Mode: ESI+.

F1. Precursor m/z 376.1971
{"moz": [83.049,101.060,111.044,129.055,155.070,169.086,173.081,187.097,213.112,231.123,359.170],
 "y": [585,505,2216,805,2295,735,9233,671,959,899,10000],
 "ann": ["C5H7O+","C5H9O2+","C6H7O2+","C6H9O3+","C8H11O3+","C9H13O3+","C8H13O4+","C9H15O4+","C11H17O4+","C11H19O5+","C17H27O8+ (loss of NH3)"]}
Interpretation: C17H30NO8+; most likely C17H26O8 as [M+NH4]+. No structure assigned. Estimated probability 0.99. It comes off at 8.4 min.

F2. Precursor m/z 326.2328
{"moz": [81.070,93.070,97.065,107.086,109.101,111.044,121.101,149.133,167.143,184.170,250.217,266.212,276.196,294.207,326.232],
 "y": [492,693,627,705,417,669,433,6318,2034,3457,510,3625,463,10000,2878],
 "ann": ["C6H9+","C7H9+","C6H9O+","C8H11+","C8H13+","","C9H13+","C11H17+","C11H19O+","","","C16H28NO2+ (loss of C2H4O2)","","C17H28NO3+ (loss of CH4O)","precursor"]}
Interpretation: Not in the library, but it fragments like FA 11:1 amide of valine offset by +42.0106 = +C2H2O. Ion C18H32NO4+, neutral C18H31NO4. The scaffold is a hypothesis. It comes off at 8.2 min.

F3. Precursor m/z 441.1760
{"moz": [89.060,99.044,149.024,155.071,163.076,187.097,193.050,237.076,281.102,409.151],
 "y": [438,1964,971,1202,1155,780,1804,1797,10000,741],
 "ann": ["C4H9O2+","C5H7O2+","C8H5O3+","C8H11O3+","C10H11O2+","C9H15O4+","C10H9O4+","C12H13O5+","C14H17O6+","C20H25O9+ (loss of CH4O)"]}
Interpretation: Best ion formula, uncertain: C21H29O10+. Estimated probability 0.80. It comes off at 8.2 min.

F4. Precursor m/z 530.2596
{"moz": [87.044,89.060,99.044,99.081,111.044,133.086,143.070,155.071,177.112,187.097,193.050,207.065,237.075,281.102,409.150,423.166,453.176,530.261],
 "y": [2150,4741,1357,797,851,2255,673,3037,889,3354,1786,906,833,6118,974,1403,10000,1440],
 "ann": ["C4H7O2+","C4H9O2+","C5H7O2+","C6H11O+","C6H7O2+","C6H13O3+","C7H11O3+","C8H11O3+","C8H17O4+","C9H15O4+","C10H9O4+","C11H11O4+","","C14H17O6+","","","C22H29O10+ (loss of C3H11NO)","precursor"]}
Interpretation: C25H40NO11+; most likely C25H36O11 as [M+NH4]+. No structure assigned. Estimated probability 0.95. It comes off at 8.1 min.

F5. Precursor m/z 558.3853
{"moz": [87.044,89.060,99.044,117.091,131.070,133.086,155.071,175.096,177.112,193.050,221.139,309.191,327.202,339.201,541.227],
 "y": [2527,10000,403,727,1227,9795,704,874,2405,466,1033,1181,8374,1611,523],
 "ann": ["C4H7O2+","C4H9O2+","C5H7O2+","C6H13O2+","C6H11O3+","C6H13O3+","C8H11O3+","C8H15O4+","C8H17O4+","C10H9O4+","C10H21O5+","C14H29O7+","C14H31O8+","C15H31O8+",""]}
Interpretation: C26H56NO11+; most likely C26H52O11 as [M+NH4]+. No structure assigned. Estimated probability 0.96. It comes off at 8.8 min.

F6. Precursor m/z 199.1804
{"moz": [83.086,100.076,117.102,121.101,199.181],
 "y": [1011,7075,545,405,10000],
 "ann": ["C6H11+","C5H10NO+ (loss of C6H13N)","C5H13N2O+ (loss of C6H10)","C9H13+ (loss of C2H10N2O)","precursor"]}
Interpretation: C11H23N2O+; most likely C11H22N2O as [M+H]+. No structure assigned. Estimated probability 0.97. It comes off at 7.6 min.

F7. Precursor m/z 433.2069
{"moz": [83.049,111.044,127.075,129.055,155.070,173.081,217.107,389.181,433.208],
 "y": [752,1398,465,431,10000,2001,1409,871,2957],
 "ann": ["C5H7O+","C6H7O2+","C7H11O2+","C6H9O3+","C8H11O3+","C8H13O4+","C10H17O5+","C18H29O9+ (loss of C2H4O)","precursor"]}
Interpretation: The ion is C20H33O10+. Estimated probability 0.94. It comes off at 7.6 min.

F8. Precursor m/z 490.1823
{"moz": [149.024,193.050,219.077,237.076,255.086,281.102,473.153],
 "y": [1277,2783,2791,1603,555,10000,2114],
 "ann": ["C8H5O3+","C10H9O4+","C11H11N2O3+","C12H13O5+","C12H15O6+","C14H17O6+",""]}
Interpretation: Formula only (level 4): ion C23H28N3O9+; adduct uncertain. It comes off at 8.5 min.

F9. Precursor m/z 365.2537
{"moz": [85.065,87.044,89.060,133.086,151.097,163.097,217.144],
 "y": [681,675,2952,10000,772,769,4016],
 "ann": ["C5H9O+","C4H7O2+","C4H9O2+","C6H13O3+","C6H15O4+","C7H15O4+","C11H21O4+"]}
Interpretation: C18H37O7+; most likely C18H36O7 as [M+H]+. No structure assigned. Estimated probability 0.73. It comes off at 8.5 min.

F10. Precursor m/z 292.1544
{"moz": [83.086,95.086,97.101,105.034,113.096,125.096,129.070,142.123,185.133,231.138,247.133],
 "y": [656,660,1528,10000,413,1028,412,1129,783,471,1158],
 "ann": ["C6H11+","C7H11+","C7H13+","C7H5O+","C7H13O+","C8H13O+","C10H9+","C8H16NO+","C14H17+","C15H19O2+ (loss of CH3NO2)","C15H19O3+ (loss of CH3NO)"]}
Interpretation: The ion is C16H22NO4+. Estimated probability 0.99. It comes off at 8.5 min.

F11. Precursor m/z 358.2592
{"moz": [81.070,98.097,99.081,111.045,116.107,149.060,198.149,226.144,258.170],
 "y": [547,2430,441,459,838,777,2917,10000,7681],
 "ann": ["C6H9+","C6H12N+","C6H11O+","C6H7O2+","C6H14NO+","C9H9O2+","C11H20NO2+","C12H20NO3+","C13H24NO4+"]}
Interpretation: Best ion formula, uncertain: C19H36NO5+. Estimated probability 0.71. It comes off at 8.6 min.

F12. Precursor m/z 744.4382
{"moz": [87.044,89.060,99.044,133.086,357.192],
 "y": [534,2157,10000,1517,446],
 "ann": ["C4H7O2+","C4H9O2+","C5H7O2+","C6H13O3+","C18H29O7+"]}
Interpretation: C34H66NO16+; most likely C34H62O16 as [M+NH4]+. No structure assigned. Estimated probability 0.99. It comes off at 8.6 min.

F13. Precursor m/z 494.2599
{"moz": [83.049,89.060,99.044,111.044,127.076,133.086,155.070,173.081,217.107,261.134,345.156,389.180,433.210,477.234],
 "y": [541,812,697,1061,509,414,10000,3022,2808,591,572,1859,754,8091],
 "ann": ["C5H7O+","C4H9O2+","C5H7O2+","C6H7O2+","C7H11O2+","C6H13O3+","C8H11O3+","C8H13O4+","C10H17O5+","C12H21O6+","","C18H29O9+","","C22H37O11+ (loss of NH3)"]}
Interpretation: C22H40NO11+; most likely C22H36O11 as [M+NH4]+. No structure assigned. Likely class: Carboxylic acids and derivatives. Estimated probability 0.96. It comes off at 7.8 min.

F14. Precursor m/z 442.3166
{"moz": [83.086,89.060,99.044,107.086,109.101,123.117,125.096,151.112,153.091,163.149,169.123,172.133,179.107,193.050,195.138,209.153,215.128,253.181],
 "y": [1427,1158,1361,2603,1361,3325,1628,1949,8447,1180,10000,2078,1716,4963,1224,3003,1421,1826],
 "ann": ["C6H11+","","C5H7O2+","C8H11+","C8H13+","C9H15+","C8H13O+","C10H15O+","C9H13O2+","C12H19+","C10H17O2+","C9H18NO2+","C11H15O2+","C10H9O4+","C12H19O2+","C13H21O2+","C11H19O4+","C15H25O3+"]}
Interpretation: The ion is C24H44NO6+. Estimated probability 0.93. It comes off at 8.3 min.

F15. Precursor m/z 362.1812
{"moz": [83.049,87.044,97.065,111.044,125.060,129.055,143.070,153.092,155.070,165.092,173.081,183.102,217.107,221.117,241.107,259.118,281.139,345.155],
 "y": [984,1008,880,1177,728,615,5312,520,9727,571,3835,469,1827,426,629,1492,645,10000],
 "ann": ["C5H7O+","C4H7O2+","C6H9O+","C6H7O2+","C7H9O2+","C6H9O3+","C7H11O3+","C9H13O2+","C8H11O3+","C10H13O2+","C8H13O4+","C10H15O3+","C10H17O5+","C13H17O3+","C12H17O5+","C12H19O6+","C15H21O5+ (loss of CH7NO3)","C16H25O8+ (loss of NH3)"]}
Interpretation: C16H28NO8+; most likely C16H24O8 as [M+NH4]+. No structure assigned. Estimated probability 0.93. It comes off at 8.3 min.
Structure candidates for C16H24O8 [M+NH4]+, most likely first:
0.53 1,4,11,14-tetraoxacycloicosane-5,10,15,20-tetrone, O=C1CCCCC(=O)OCCOC(=O)CCCCC(=O)OCCO1
0.03 1,6,11,16-tetraoxacycloicosane-2,5,12,15-tetrone, O=C1CCC(=O)OCCCCOC(=O)CCC(=O)OCCCCO1
0.44 other

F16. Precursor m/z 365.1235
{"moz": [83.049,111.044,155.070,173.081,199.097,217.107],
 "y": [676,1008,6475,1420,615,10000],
 "ann": ["C5H7O+","C6H7O2+","C8H11O3+","C8H13O4+","C10H15O4+","C10H17O5+"]}
Interpretation: Best ion formula, uncertain: C18H21O8+. Estimated probability 0.85. It comes off at 8.4 min.

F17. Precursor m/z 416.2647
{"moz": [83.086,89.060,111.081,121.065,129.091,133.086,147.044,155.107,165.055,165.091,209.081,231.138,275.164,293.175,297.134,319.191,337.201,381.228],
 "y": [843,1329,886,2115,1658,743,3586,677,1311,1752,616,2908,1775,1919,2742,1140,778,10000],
 "ann": ["C6H11+","C4H9O2+","C7H11O+","C8H9O+","C7H13O2+","C6H13O3+","C9H7O2+","C9H15O2+","C9H9O3+","C10H13O2+","C11H13O4+","","","","","C19H27O4+ (loss of C2H11NO3)","C19H29O5+ (loss of C2H9NO2)","C21H33O6+ (loss of H2O + NH3)"]}
Interpretation: C21H38NO7+; most likely C21H34O7 as [M+NH4]+. No structure assigned. Likely class: Organooxygen compounds. Estimated probability 0.97. It comes off at 7.7 min.

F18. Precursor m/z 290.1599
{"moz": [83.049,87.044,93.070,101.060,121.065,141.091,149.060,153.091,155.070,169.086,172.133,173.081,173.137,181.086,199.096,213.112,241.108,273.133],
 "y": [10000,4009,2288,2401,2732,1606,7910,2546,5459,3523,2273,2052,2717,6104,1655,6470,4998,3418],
 "ann": ["C5H7O+","C4H7O2+","C7H9+","C5H9O2+","C8H9O+","C8H13O2+","C9H9O2+","C9H13O2+","C8H11O3+","C9H13O3+","C9H18NO2+","C8H13O4+","","C10H13O3+","C10H15O4+ (loss of C3H9NO2)","C11H17O4+ (loss of C2H7NO2)","C12H17O5+ (loss of CH7NO)","C13H21O6+ (loss of NH3)"]}
Interpretation: The ion is C13H24NO6+. Estimated probability 0.99. It comes off at 8.2 min.

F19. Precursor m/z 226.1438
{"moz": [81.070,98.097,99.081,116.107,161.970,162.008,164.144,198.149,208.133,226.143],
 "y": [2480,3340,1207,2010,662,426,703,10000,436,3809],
 "ann": ["C6H9+","C6H12N+","C6H11O+","C6H14NO+","","","C11H18N+ (loss of CH2O3)","C11H20NO2+ (loss of CO)","C12H18NO2+ (loss of H2O)","precursor"]}
Interpretation: The ion is C12H20NO3+. Estimated probability 1.00. It comes off at 8.5 min.

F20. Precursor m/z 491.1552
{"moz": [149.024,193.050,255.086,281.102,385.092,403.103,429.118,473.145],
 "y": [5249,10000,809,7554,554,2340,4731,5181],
 "ann": ["C8H5O3+","C10H9O4+","C12H15O6+","C14H17O6+","C20H17O8+","C20H19O9+ (loss of C4H8O2)","C22H21O9+ (loss of C2H6O2)","C24H25O10+ (loss of H2O)"]}
Interpretation: The ion is C24H27O11+. Likely class: Carboxylic acids and derivatives. Estimated probability 0.99. It comes off at 7.6 min.

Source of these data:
Source given for the study: environmental samples
MS platform: Q Exactive
This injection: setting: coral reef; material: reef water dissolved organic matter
Study: Moorea2021 Diel PearlJam Recharge
